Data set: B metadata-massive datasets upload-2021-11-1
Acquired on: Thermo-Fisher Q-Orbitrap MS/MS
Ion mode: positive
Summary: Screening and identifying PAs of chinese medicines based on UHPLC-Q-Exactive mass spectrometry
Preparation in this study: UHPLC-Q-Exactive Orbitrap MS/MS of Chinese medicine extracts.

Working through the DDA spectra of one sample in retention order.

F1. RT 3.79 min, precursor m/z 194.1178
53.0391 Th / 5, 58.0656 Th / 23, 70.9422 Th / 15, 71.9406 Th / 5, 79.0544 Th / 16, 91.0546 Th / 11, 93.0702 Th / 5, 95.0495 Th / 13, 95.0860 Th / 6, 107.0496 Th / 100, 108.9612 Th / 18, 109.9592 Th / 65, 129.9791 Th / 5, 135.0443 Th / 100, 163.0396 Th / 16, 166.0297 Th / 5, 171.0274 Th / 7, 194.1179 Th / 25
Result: Ion C11H16NO2+, likely [M+H]+ of C11H15NO2; structure open. Confidence 0.93.
Peaks: 194.1179 = C11H16NO2+ (precursor); 135.0443 = C8H7O2+ loss of C3H9N; 107.0496 = C7H7O+ loss of C4H9NO; 95.0860 = C7H11+ loss of C4H5NO2; 95.0495 = C6H7O+ loss of C5H9NO; 93.0702 = C7H9+; 91.0546 = C7H7+; 79.0544 = C6H7+; 58.0656 = C3H8N+; 53.0391 = C4H5+

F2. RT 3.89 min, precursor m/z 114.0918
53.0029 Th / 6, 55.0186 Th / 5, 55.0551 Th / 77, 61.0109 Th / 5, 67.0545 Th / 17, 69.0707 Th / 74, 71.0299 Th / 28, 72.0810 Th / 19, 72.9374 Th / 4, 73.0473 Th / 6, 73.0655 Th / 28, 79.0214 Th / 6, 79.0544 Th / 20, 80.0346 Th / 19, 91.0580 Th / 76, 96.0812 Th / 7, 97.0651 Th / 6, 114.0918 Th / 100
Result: Ion formula C6H12NO+; adduct and structure open. Confidence 0.99.
Peaks: 114.0918 = C6H12NO+ (precursor); 97.0651 = C6H9O+ loss of NH3; 96.0812 = C6H10N+ loss of H2O; 79.0544 = C6H7+ loss of H2O + NH3; 73.0655 = C4H9O+ loss of C2H3N; 72.0810 = C4H10N+ loss of C2H2O; 69.0707 = C5H9+ loss of CH3NO; 67.0545 = C5H7+ loss of CH5NO; 55.0551 = C4H7+ loss of C2H5NO; 55.0186 = C3H3O+ loss of C3H9N; 53.0029 = C3HO+ loss of C3H11N

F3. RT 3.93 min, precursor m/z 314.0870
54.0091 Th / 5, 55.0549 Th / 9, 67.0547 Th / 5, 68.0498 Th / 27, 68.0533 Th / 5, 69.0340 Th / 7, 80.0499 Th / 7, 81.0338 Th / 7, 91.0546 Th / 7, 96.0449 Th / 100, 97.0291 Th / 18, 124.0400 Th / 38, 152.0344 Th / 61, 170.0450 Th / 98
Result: Ion formula C13H16NO8+; adduct and structure open. Confidence 0.93.
Peaks: 170.0450 = C7H8NO4+; 152.0344 = C7H6NO3+; 124.0400 = C6H6NO2+; 97.0291 = C5H5O2+; 96.0449 = C5H6NO+; 91.0546 = C7H7+; 81.0338 = C5H5O+; 80.0499 = C5H6N+; 69.0340 = C4H5O+; 68.0498 = C4H6N+; 67.0547 = C5H7+; 55.0549 = C4H7+
